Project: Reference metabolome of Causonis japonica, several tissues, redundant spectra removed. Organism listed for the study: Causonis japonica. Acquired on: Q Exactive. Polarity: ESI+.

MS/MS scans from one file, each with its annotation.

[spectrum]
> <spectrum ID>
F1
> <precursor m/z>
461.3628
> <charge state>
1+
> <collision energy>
27.5
    55.0551/3%
    67.0551/8% (C5H7+)
    69.0707/4% (C5H9+)
    79.0550/4%
    81.0342/4% (C5H5O+)
    81.0706/11% (C6H9+)
    85.0292/3%
    91.0548/4% (C7H7+)
    93.0704/5% (C7H9+)
    95.0860/7% (C7H11+)
    105.0704/4% (C8H9+)
    107.0860/4% (C8H11+)
    109.1016/7% (C8H13+)
    119.0860/5% (C9H11+)
    121.1017/3%
    137.0962/10% (C9H13O+)
    165.0912/100% (C10H13O2+)
    205.1226/4% (C13H17O2+)
    267.0909/5%
    285.1013/9%
    299.1168/4%
    324.1149/4%
Call: C29H49O4+; most likely C29H48O4 as [M+H]+. No structure assigned. Likely class: Prenol lipids.
Candidates for C29H48O4 [M+H]+, with the chance of each: 13'-carboxy-alpha-tocopherol, Cc1c(C)c2c(c(C)c1O)CCC(C)(CCCC(C)CCCC(C)CCCC(C)C(=O)O)O2: 26%; none of these: 74%

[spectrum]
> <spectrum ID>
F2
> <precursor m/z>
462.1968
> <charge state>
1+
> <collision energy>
27.5
    154.0862/100% (C8H12NO2+)
    316.1382/2%
Call: Composition C20H32NO11+; not identified further.

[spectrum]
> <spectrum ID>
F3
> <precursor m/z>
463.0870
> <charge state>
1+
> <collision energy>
27.5
    153.0182/5% (C7H5O4+)
    287.0549/100% (C15H11O6+)
    288.0580/2%
    463.0871/18% (C21H19O12+ precursor)
Call: Composition C21H19O12+; not identified further. Likely class: Flavonoids.

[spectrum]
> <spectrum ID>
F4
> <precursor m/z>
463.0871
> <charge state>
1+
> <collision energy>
27.5
    153.0181/4%
    287.0550/100% (C15H11O6+)
    288.0581/2%
    463.0874/4% (C21H19O12+ precursor)
Call: Luteolin 7-glucuronide, O=C(O)C1OC(Oc2cc(O)c3c(=O)cc(-c4ccc(O)c(O)c4)oc3c2)C(O)C(O)C1O or a close isomer (C21H18O12, [M+H]+). Likely class: Flavonoids.
Candidates for C21H18O12 [M+H]+, with the chance of each: Luteolin 7-glucuronide, O=C(O)C1OC(Oc2cc(O)c3c(=O)cc(-c4ccc(O)c(O)c4)oc3c2)C(O)C(O)C1O: 31%; Luteolin 3'-o-glucuronide, O=C(O)C1OC(Oc2cc(-c3cc(=O)c4c(O)cc(O)cc4o3)ccc2O)C(O)C(O)C1O: 5%; none of these: 64%

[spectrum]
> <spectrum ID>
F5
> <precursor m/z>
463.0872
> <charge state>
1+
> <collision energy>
27.5
    153.0183/2%
    287.0549/100% (C15H11O6+)
    288.0583/2%
    463.0869/4% (C21H19O12+ precursor)
Call: Composition C21H19O12+; not identified further. Likely class: Flavonoids.

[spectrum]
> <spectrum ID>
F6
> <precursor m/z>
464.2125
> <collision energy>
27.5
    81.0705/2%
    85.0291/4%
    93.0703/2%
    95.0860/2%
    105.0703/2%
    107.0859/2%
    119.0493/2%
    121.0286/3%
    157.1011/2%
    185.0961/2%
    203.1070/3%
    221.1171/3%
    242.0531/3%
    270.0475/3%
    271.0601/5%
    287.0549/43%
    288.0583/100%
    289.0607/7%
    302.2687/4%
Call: No confident match or formula.

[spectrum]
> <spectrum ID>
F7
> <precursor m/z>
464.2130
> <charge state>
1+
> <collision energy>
27.5
    69.0343/13% (C4H5O+)
    70.0661/15%
    79.0548/21% (C6H7+)
    81.0706/16% (C6H9+)
    85.0291/29% (C4H5O2+)
    93.0705/13% (C7H9+)
    105.0704/12% (C8H9+)
    123.0808/15% (C8H11O+)
    142.0781/16% (C11H10+•)
    157.1013/30% (C12H13+)
    159.1173/25% (C12H15+)
    175.1117/23% (C12H15O+)
    181.0862/13% (C10H13O3+)
    185.0963/45% (C13H13O+)
    187.1119/40% (C13H15O+)
    203.1067/100% (C13H15O2+)
    213.0911/40% (C14H13O2+)
    221.1172/24% (C13H17O3+)
    231.1018/70% (C14H15O3+)
    249.1124/60% (C14H17O4+)
    267.1234/19% (C14H19O5+)
    288.0586/27%
Call: Composition C20H34NO11+; not identified further.

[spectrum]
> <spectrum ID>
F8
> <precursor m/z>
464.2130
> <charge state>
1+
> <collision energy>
27.5
    55.0551/4%
    57.0708/2%
    69.0343/2%
    81.0341/2%
    85.0291/4% (C4H5O2+)
    93.0704/4%
    95.0860/4%
    97.0290/3%
    107.0860/5% (C8H11+)
    109.0290/4%
    111.0444/27% (C6H7O2+)
    125.0600/10% (C7H9O2+)
    127.0393/4%
    135.0806/4% (C9H11O+)
    135.1169/8% (C10H15+)
    145.1012/6% (C11H13+)
    153.1273/2%
    163.1118/9% (C11H15O+)
    181.1223/100% (C11H17O2+)
    199.1329/9% (C11H19O3+)
    287.0550/2%
    288.0583/5%
Call: C20H34NO11+; most likely C20H30O11 as [M+NH4]+. No structure assigned.

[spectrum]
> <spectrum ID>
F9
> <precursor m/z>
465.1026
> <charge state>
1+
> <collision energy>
27.5
    135.0442/2%
    153.0183/4%
    229.0494/4%
    257.0445/5% (C14H9O5+)
    259.0602/5% (C14H11O5+)
    275.0549/3%
    285.0397/5% (C15H9O6+)
    303.0499/100% (C15H11O7+)
    304.0533/3%
Call: Composition C21H21O12+; not identified further. Likely class: Flavonoids.

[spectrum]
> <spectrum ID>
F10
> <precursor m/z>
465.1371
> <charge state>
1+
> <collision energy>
27.5
    67.0549/1% (C5H7+)
    69.0707/1% (C5H9+)
    70.0517/2%
    81.0706/2% (C6H9+)
    85.0290/1%
    93.0705/2% (C7H9+)
    95.0499/1%
    95.0862/1% (C7H11+)
    105.0705/1%
    107.0860/1% (C8H11+)
    109.1017/2% (C8H13+)
    121.1016/1% (C9H13+)
    201.0528/1% (C10H10NaO3+)
    216.0759/11% (C11H13NaO3+•)
    217.0835/8% (C11H14NaO3+)
    256.0803/1%
    271.0429/3% (C9H12NaO8+)
    289.0605/1%
    295.1013/2% (C9H20NaO9+)
    379.1366/4% (C17H24NaO8+ (C3H2O3 lost))
    421.1471/30% (C19H26NaO9+ (CO2 lost))
    465.1371/100% (C20H26NaO11+ precursor)
Call: C20H26NaO11+; most likely C20H26O11 as [M+Na]+. No structure assigned.

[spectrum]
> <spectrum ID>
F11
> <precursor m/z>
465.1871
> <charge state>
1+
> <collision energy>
27.5
    69.0343/9% (C4H5O+)
    85.0291/17% (C4H5O2+)
    97.0289/7% (C5H5O2+)
    120.0446/7% (C7H6NO+)
    140.0707/10% (C7H10NO2+)
    141.0784/8%
    142.0865/20% (C7H12NO2+)
    155.1429/6% (C10H19O+)
    162.0551/100% (C9H8NO2+)
    234.9899/10%
    261.1236/8% (C14H17N2O3+)
    285.1252/7% (C16H17N2O3+)
    299.1391/10% (C17H19N2O3+)
    303.1339/86% (C16H19N2O4+)
    315.1338/21% (C17H19N2O4+)
    316.1422/12% (C17H20N2O4+•)
    375.1542/7%
    399.1559/8% (C21H23N2O6+ (CH6O3 lost))
    411.1546/6% (C22H23N2O6+ (3 H2O lost))
    429.1653/18% (C22H25N2O7+ (2 H2O lost))
    447.1764/46% (C22H27N2O8+ (H2O lost))
    465.1873/90% (C22H29N2O9+ precursor)
Call: Level 4: C22H28N2O9 | [M+H]+.

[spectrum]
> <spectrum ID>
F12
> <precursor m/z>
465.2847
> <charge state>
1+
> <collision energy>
27.5
    55.0551/33% (C4H7+)
    67.0550/94% (C5H7+)
    69.0706/26% (C5H9+)
    79.0549/100% (C6H7+)
    81.0706/75% (C6H9+)
    83.0498/30% (C5H7O+)
    91.0548/68% (C7H7+)
    93.0705/86% (C7H9+)
    95.0497/62% (C6H7O+)
    95.0860/30% (C7H11+)
    97.0652/19% (C6H9O+)
    105.0704/38% (C8H9+)
    107.0859/64% (C8H11+)
    119.0859/27% (C9H11+)
    133.1013/26% (C10H13+)
    135.1169/62% (C10H15+)
    147.1169/20% (C11H15+)
    163.1115/18% (C11H15O+)
    193.1224/27% (C12H17O2+)
    211.1327/18% (C12H19O3+)
    267.1590/19% (C15H23O4+)
    465.2851/99% (C26H41O7+ precursor)
Call: Composition C26H41O7+; not identified further.

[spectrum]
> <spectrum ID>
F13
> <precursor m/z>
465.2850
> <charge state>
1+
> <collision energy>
27.5
    55.0551/22% (C4H7+)
    57.0343/15% (C3H5O+)
    67.0550/50% (C5H7+)
    69.0706/18% (C5H9+)
    79.0549/48% (C6H7+)
    81.0342/40% (C5H5O+)
    81.0706/46% (C6H9+)
    83.0498/14% (C5H7O+)
    83.0862/18% (C6H11+)
    85.0291/22% (C4H5O2+)
    91.0548/40% (C7H7+)
    93.0704/52% (C7H9+)
    95.0496/32% (C6H7O+)
    95.0860/21% (C7H11+)
    105.0703/25% (C8H9+)
    107.0859/34% (C8H11+)
    119.0859/18% (C9H11+)
    135.1170/34% (C10H15+)
    193.1223/34% (C12H17O2+)
    211.1329/51% (C12H19O3+)
    447.2747/21% (C26H39O6+ (H2O lost))
    465.2849/100% (C26H41O7+ precursor)
Call: Composition C26H41O7+; not identified further.

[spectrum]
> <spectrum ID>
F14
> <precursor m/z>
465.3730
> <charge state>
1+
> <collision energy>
27.5
    55.0552/9% (C4H7+)
    67.0551/20% (C5H7+)
    69.0707/27% (C5H9+)
    81.0707/23% (C6H9+)
    93.0704/10% (C7H9+)
    95.0862/33% (C7H11+)
    107.0860/15% (C8H11+)
    109.1016/35% (C8H13+)
    119.0859/15% (C9H11+)
    121.1014/12% (C9H13+)
    133.1013/11% (C10H13+)
    145.1013/11% (C11H13+)
    157.1016/13% (C12H13+)
    159.1170/12% (C12H15+)
    169.1012/9% (C13H13+)
    171.1171/15% (C13H15+)
    183.1173/12% (C14H15+)
    185.1328/11% (C14H17+)
    197.1328/12% (C15H17+)
    239.1795/30% (C18H23+)
    405.3519/28% (C30H45+ (C2H4O2 lost))
    465.3726/100% (C32H49O2+ precursor)
Call: Composition C32H49O2+; not identified further.

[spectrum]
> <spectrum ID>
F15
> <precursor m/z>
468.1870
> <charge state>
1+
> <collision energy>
27.5
    57.0344/4%
    69.0344/3%
    71.0500/14% (C4H7O+)
    73.0287/2%
    83.0493/2%
    85.0291/22% (C4H5O2+)
    97.0285/2%
    129.0546/2%
    132.0802/2%
    142.0653/20% (C10H8N+)
    143.0733/4%
    144.0809/7% (C10H10N+)
    160.0759/49% (C10H10NO+)
    274.0775/2%
    322.1287/100% (C16H20NO6+)
    468.1873/32% (C22H30NO10+ precursor)
Call: C22H30NO10+; most likely C22H29NO10 as [M+H]+. No structure assigned. Likely class: Quinolines and derivatives.

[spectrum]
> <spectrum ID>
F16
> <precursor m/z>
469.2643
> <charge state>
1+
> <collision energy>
27.5
    55.0551/36% (C4H7+)
    57.0707/19% (C4H9+)
    69.0343/13% (C4H5O+)
    69.0707/51% (C5H9+)
    71.0863/12% (C5H11+)
    81.0706/17% (C6H9+)
    83.0862/100% (C6H11+)
    85.0290/23% (C4H5O2+)
    91.0547/7% (C7H7+)
    93.0703/10% (C7H9+)
    95.0858/9% (C7H11+)
    97.0289/19% (C5H5O2+)
    97.1017/20% (C7H13+)
    107.0862/10% (C8H11+)
    109.1015/10% (C8H13+)
    111.0809/7% (C7H11O+)
    119.0858/7% (C9H11+)
    121.1013/7% (C9H13+)
    139.1482/32% (C10H19+)
    157.1588/74% (C10H21O+)
    175.1694/21% (C10H23O2+)
    184.0736/7%
Call: C21H41O11+; most likely C21H40O11 as [M+H]+. No structure assigned. Likely class: Fatty Acyls.

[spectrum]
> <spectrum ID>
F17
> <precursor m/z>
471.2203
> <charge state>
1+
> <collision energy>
27.5
    69.0703/1%
    70.0658/1%
    81.0705/2% (C6H9+)
    95.0857/1%
    165.0909/1%
    201.0367/1%
    203.0528/2%
    275.0745/2% (C9H16NaO8+)
    333.0793/42% (C11H18NaO10+)
    335.0949/22% (C11H20NaO10+)
    453.1863/1%
    471.2205/100% (C21H36NaO10+ precursor)
Call: C21H36NaO10+; most likely C21H36O10 as [M+Na]+. No structure assigned.
Candidates for C21H36O10 [M+Na]+, with the chance of each: CC(C)=CCCC(C)=CCOC1OC(COC2OC(CO)C(O)C2O)C(O)C(O)C1O: 9%; Linalyl beta-vicianoside, C=CC(C)(CCC=C(C)C)OC1OC(COC2OCC(O)C(O)C2O)C(O)C(O)C1O: 6%; C=CC(C)(CCC=C(C)C)OC1OC(COC2OC(CO)C(O)C2O)C(O)C(O)C1O: 5%; C=CC(C)(CCC=C(C)C)OC1OC(COC2OCC(O)(CO)C2O)C(O)C(O)C1O: 4%; none of these: 76%

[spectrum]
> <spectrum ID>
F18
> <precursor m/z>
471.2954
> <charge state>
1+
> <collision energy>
27.5
    55.0551/36% (C4H7+)
    67.0550/27% (C5H7+)
    69.0343/20% (C4H5O+)
    69.0707/27% (C5H9+)
    81.0706/65% (C6H9+)
    93.0704/32% (C7H9+)
    95.0861/50% (C7H11+)
    97.0290/100% (C5H5O2+)
    97.1017/65% (C7H13+)
    105.0706/28% (C8H9+)
    107.0859/30% (C8H11+)
    109.1015/32% (C8H13+)
    119.0859/20% (C9H11+)
    121.1016/25% (C9H13+)
    123.1170/19% (C9H15+)
    125.0963/21% (C8H13O+)
    143.1065/21% (C8H15O2+)
    145.1016/18% (C11H13+)
    321.2429/20% (C20H33O3+)
    417.2624/24%
    435.2736/27% (C25H39O6+ (2 H2O lost))
    453.2852/29% (C25H41O7+ (H2O lost))
Call: Composition C25H43O8+; not identified further.

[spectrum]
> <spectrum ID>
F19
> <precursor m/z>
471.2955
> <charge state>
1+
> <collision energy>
27.5
    55.0551/49% (C4H7+)
    67.0551/35% (C5H7+)
    69.0343/31% (C4H5O+)
    69.0707/60% (C5H9+)
    81.0706/100% (C6H9+)
    85.0289/30% (C4H5O2+)
    93.0705/51% (C7H9+)
    95.0861/66% (C7H11+)
    97.0289/97% (C5H5O2+)
    97.1017/67% (C7H13+)
    105.0704/43% (C8H9+)
    107.0859/50% (C8H11+)
    109.1015/56% (C8H13+)
    119.0858/41% (C9H11+)
    121.1015/42% (C9H13+)
    123.1172/40% (C9H15+)
    137.0960/36% (C9H13O+)
    147.1169/30% (C11H15+)
    223.1693/35% (C14H23O2+)
    333.0796/34%
    435.2738/37% (C25H39O6+ (2 H2O lost))
    453.2847/38% (C25H41O7+ (H2O lost))
Call: Composition C25H43O8+; not identified further.

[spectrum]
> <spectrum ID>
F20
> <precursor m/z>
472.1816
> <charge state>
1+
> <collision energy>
27.5
    53.0395/13% (C4H5+)
    55.0187/10% (C3H3O+)
    57.0344/8% (C3H5O+)
    61.0293/8% (C2H5O2+)
    69.0343/29% (C4H5O+)
    71.0499/9% (C4H7O+)
    73.0292/8% (C3H5O2+)
    81.0342/32% (C5H5O+)
    85.0291/94% (C4H5O2+)
    87.0083/40% (C3H3O3+)
    97.0289/58% (C5H5O2+)
    99.0446/19% (C5H7O2+)
    105.0187/59% (C3H5O4+)
    105.0339/24% (C7H5O+)
    109.0288/35% (C6H5O2+)
    117.0187/5% (C4H5O4+)
    127.0392/100% (C6H7O3+)
    145.0496/58% (C6H9O4+)
    159.0290/21% (C6H7O5+)
    213.0392/8% (C9H9O6+)
    231.0500/32% (C9H11O7+)
    249.0601/13% (C9H13O8+)
Call: C21H30NO11+; most likely C21H26O11 as [M+NH4]+. No structure assigned.
